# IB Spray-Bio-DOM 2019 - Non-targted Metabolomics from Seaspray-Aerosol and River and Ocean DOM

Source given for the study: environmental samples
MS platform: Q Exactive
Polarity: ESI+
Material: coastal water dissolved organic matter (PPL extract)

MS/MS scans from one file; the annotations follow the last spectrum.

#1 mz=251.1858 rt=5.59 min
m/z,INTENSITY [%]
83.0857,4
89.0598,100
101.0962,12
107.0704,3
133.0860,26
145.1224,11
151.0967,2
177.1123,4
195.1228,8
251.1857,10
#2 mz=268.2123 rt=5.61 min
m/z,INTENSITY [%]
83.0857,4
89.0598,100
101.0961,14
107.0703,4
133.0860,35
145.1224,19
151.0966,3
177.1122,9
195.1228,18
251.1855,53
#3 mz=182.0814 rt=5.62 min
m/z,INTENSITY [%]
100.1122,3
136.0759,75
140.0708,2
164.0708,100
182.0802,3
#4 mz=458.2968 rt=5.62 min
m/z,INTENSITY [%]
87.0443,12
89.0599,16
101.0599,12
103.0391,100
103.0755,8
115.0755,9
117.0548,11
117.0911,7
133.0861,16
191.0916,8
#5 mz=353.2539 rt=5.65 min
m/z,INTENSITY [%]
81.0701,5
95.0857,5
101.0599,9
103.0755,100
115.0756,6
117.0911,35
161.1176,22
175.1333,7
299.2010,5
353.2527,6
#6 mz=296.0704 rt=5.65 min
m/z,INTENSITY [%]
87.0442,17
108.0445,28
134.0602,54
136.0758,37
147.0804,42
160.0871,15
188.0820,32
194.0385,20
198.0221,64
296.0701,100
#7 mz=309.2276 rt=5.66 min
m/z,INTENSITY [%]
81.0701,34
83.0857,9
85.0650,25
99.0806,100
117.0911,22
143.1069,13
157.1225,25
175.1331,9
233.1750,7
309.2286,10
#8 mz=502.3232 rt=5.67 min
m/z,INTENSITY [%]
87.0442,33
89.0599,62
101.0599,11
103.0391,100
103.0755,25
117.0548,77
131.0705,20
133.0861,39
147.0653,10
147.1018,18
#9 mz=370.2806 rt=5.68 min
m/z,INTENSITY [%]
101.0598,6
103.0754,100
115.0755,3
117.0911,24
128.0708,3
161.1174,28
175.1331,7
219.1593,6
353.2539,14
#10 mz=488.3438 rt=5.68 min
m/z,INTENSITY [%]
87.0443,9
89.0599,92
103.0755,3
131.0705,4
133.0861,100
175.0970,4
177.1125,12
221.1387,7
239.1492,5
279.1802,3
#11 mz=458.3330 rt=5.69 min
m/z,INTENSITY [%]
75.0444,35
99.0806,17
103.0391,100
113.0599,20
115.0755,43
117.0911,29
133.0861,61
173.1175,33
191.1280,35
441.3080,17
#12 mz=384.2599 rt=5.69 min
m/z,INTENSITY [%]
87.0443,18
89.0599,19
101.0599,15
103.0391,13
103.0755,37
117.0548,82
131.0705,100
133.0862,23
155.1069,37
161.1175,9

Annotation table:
1 (251.1858): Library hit: Tetraethyleneglycol monobutyl ether; C12H26O5; [M+H]+; CCCCOCCOCCOCCOCCO. May be an in-source fragment of 2.
2 (268.2123): Tetraethyleneglycol monobutyl ether, CCCCOCCOCCOCCOCCO; C12H26O5, [M+NH4]+. No standard was run. Likely class: Organooxygen compounds.
Structure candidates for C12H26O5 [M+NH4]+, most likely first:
  Tetraethyleneglycol monobutyl ether, CCCCOCCOCCOCCOCCO, p=0.92
  other, p=0.08
3 (182.0814): The ion is C9H12NO3+.
4 (458.2968): Likely formula C20H40O10 ([M+NH4]+, ion C20H44NO10+). Likely class: Carboxylic acids and derivatives. Estimated probability 0.98.
5 (353.2539): Likely formula C17H36O7 ([M+H]+, ion C17H37O7+).
6 (296.0704): Tentative: Acetyl-sulfamethoxazole (C12H13N3O4S, [M+H]+), CC(=O)Nc1ccc(S(=O)(=O)Nc2cc(C)on2)cc1, or a close isomer. Compound class: Benzenoids > Benzene and substituted derivatives.
7 (309.2276): Best ion formula, uncertain: C15H33O6+. Estimated probability 0.58.
8 (502.3232): Likely formula C22H44O11 ([M+NH4]+, ion C22H48NO11+). Likely class: Carboxylic acids and derivatives.
Structure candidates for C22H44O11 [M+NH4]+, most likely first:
  COC(=O)COCCOCCOCCOCCOCCOCCOCCOCCOC(C)C, p=0.34
  CC(C)(C)OC(=O)COCCOCCOCCOCCOCCOCCOCCOCCO, p=0.10
  other, p=0.56
9 (370.2806): Likely formula C17H36O7 ([M+NH4]+, ion C17H40NO7+). Likely class: Organooxygen compounds. Estimated probability 0.98.
Structure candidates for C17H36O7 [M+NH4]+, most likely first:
  CC(O)COC(C)COC(C)COC(C)COC(C)COCCO (in silico), p=0.07
  OCCCOCCCOCCCOCCCOCCOCCCO (in silico), p=0.03
  other, p=0.90
10 (488.3438): Level 3: related to the [M+NH4]+ ion of undecaethylene glycol, OCCOCCOCCOCCOCCOCCOCCOCCOCCOCCOCCO, with -O2 (-31.9898 Da). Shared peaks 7, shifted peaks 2. So [M+NH4]+ of C22H46O10. Likely change: two oxygens fewer. Treat the relationship as a lead only.
11 (458.3330): Likely formula C21H44O9 ([M+NH4]+, ion C21H48NO9+). Likely class: Organooxygen compounds. Estimated probability 0.94.
12 (384.2599): Likely formula C17H34O8 ([M+NH4]+, ion C17H38NO8+). Likely class: Carboxylic acids and derivatives. Estimated probability 0.96.
